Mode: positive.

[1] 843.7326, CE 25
strong (>30%): 184.0730 [C5H15NO4P+]
weak (<5%): 124.9998 86.0969
Annotation: Composition C49H100N2O6P+; not identified further. Confidence 0.99. RT = 841 s

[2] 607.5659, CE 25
strong (>30%): 607.5649 [C39H75O4+ (precursor)]
medium (5-30%): 267.2676 123.1168 [C9H15+] 111.1170 [C8H15+] 109.1014 [C8H13+] 97.1015 [C7H13+] 95.0858 [C7H11+] 85.1016 [C6H13+] 83.0859 [C6H11+] 81.0703 [C6H9+]
weak (<5%): 495.2657 249.2568 137.1323 [C10H17+] 99.1171 [C7H15+]
Annotation: Likely formula C39H76O5 ([M+H-H2O]+, ion C39H75O4+). Confidence 0.96. RT = 840 s

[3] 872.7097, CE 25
strong (>30%): 599.5028 575.5024 [C37H67O4+] 184.0731 [C5H15NO4P+]
medium (5-30%): 872.7144 [C50H99NO8P+ (precursor)] 601.5186 573.4869 95.0859 [C7H11+] 81.0704 [C6H9+]
weak (<5%): 577.5172 313.2732 263.2368 123.1170 109.1014 86.0969
Annotation: phosphatidylcholine; PC 42:1; C50H98NO8P; [M+H]+. RT = 839 s

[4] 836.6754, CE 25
strong (>30%): 651.5344 [C43H71O4+ (C10H19NO2 lost)] 517.4240 [C33H57O4+] 491.4087 [C31H55O4+] 184.0731 135.1166 [C10H15+] 133.1011 [C10H13+] 121.1012 [C9H13+] 119.0855 [C9H11+] 109.1014 [C8H13+] 107.0857 [C8H11+] 95.0859 [C7H11+] 93.0702 [C7H9+] 91.0546 [C7H7+] 81.0704 [C6H9+]
Annotation: Lipid: TG 50:8 (C53H86O6, [M+NH4]+). RT = 840 s

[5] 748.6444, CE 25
strong (>30%): 601.5184 [C39H69O4+ (C7H17NO2 lost)] 451.3781 [C28H51O4+] 449.3625 [C28H49O4+] 184.0731
medium (5-30%): 587.5049 [C38H67O4+ (C8H19NO2 lost)] 573.4860 477.3957 [C30H53O4+] 463.3797 [C29H51O4+] 263.2366 [C18H31O+] 113.0962 [C7H13O+] 109.1014 [C8H13+] 95.0858 [C7H11+] 85.1015 [C6H13+] 81.0702 [C6H9+]
Annotation: [M+NH4]+ of TG 43:3, C46H82O6 (rule-based lipid annotation). RT = 843 s

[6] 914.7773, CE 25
strong (>30%): 879.7411 601.5173 599.5032 [C39H67O4+] 597.4875 [C39H65O4+] 261.2204 135.1167 [C10H15+] 121.1012 [C9H13+] 109.1014 [C8H13+] 95.0858 [C7H11+] 93.0702 [C7H9+] 81.0704 [C6H9+]
medium (5-30%): 617.5137 [C39H69O5+] 615.4965 575.5016
Annotation: Likely formula C57H100O7 ([M+NH4]+, ion C57H104NO7+). Class: Glycerolipids. Confidence 0.93. RT = 842 s

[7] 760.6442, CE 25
strong (>30%): 575.5025 [C37H67O4+ (C10H19NO2 lost)] 487.3774 [C31H51O4+] 439.3775 [C27H51O4+] 184.0730
medium (5-30%): 573.4863 547.4702 465.3933 [C29H53O4+] 463.3772 [C29H51O4+] 313.2735 [C19H37O3+] 203.1792 [C15H23+] 133.1012 [C10H13+] 109.1013 [C8H13+] 95.0858 [C7H11+] 81.0703 [C6H9+]
Annotation: [M+NH4]+ of TG 44:4, C47H82O6 (rule-based lipid annotation). RT = 850 s

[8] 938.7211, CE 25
strong (>30%): 645.4874 [C43H65O4+] 593.4536 161.1321 [C12H17+] 133.1010 [C10H13+] 131.0854 [C10H11+] 121.1013 [C9H13+] 119.0856 [C9H11+] 107.0857 [C8H11+] 105.0701 [C8H9+] 95.0858 [C7H11+] 93.0702 [C7H9+] 91.0545 [C7H7+] 81.0703 [C6H9+] 79.0546 [C6H7+]
Annotation: [M+NH4]+ of TG 58:13, C61H92O6 (rule-based lipid annotation). RT = 845 s

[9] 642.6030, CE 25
strong (>30%): 607.5656 [C39H75O4+ (H2O + NH3 lost)] 341.3041
medium (5-30%): 97.1014 [C7H13+] 95.0859 [C7H11+] 85.1017 [C6H13+]
weak (<5%): 285.2784 267.2675 123.1169 111.1166 109.1012 [C8H13+] 83.0861 81.0703
Annotation: Lipid: DG 18:0_18:0 (C39H76O5, [M+NH4]+). RT = 840 s

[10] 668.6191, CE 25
strong (>30%): 650.6432 633.5812 [C41H77O4+ (H2O + NH3 lost)] 367.3200 [C23H43O3+] 341.3042 [C21H41O3+]
medium (5-30%): 395.3522 [C25H47O3+] 369.3372 [C23H45O3+] 339.2892 [C21H39O3+] 313.2728 300.2894 [C18H38NO2+] 282.2786 [C18H36NO+] 109.1012 [C8H13+] 97.1015 [C7H13+] 95.0859 [C7H11+] 81.0704 [C6H9+]
Annotation: Lipid: DG 18:0_20:1 (C41H78O5, [M+NH4]+). Double-bond positions are not determined. RT = 840 s

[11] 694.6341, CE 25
strong (>30%): 659.5969 [C43H79O4+ (H2O + NH3 lost)] 395.3514 [C25H47O3+] 339.2887 [C21H39O3+]
medium (5-30%): 367.3202 [C23H43O3+] 321.3148 [C22H41O+] 265.2512 135.1165 [C10H15+] 121.1012 [C9H13+] 109.1014 [C8H13+] 97.1015 [C7H13+] 95.0859 [C7H11+] 83.0860 [C6H11+] 81.0704 [C6H9+]
weak (<5%): 111.1170 [C8H15+]
Annotation: [M+NH4]+ of DG 18:1_22:1, C43H80O5 (rule-based lipid annotation). Double-bond positions are not determined. RT = 842 s

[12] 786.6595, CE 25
strong (>30%): 489.3930 [C31H53O4+] 184.0731
medium (5-30%): 601.5179 [C39H69O4+ (C10H19NO2 lost)] 599.5021 [C39H67O4+ (C10H21NO2 lost)] 573.4875 [C37H65O4+] 521.4550 519.4398 [C33H59O4+] 515.4093 [C33H55O4+] 487.3785 [C31H51O4+] 465.3937 [C29H53O4+] 121.1013 [C9H13+] 109.1014 [C8H13+] 95.0859 [C7H11+] 81.0703 [C6H9+]
Annotation: [M+NH4]+ of TG 46:5, C49H84O6 (rule-based lipid annotation). RT = 851 s

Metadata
Instrument: Thermo Q Exactive Plus Orbitrap
Study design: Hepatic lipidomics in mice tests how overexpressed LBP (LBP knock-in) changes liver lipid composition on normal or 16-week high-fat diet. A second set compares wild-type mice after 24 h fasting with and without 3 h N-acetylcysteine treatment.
Method: positive mode, reversed phase C18
Run type: pooled QC
Run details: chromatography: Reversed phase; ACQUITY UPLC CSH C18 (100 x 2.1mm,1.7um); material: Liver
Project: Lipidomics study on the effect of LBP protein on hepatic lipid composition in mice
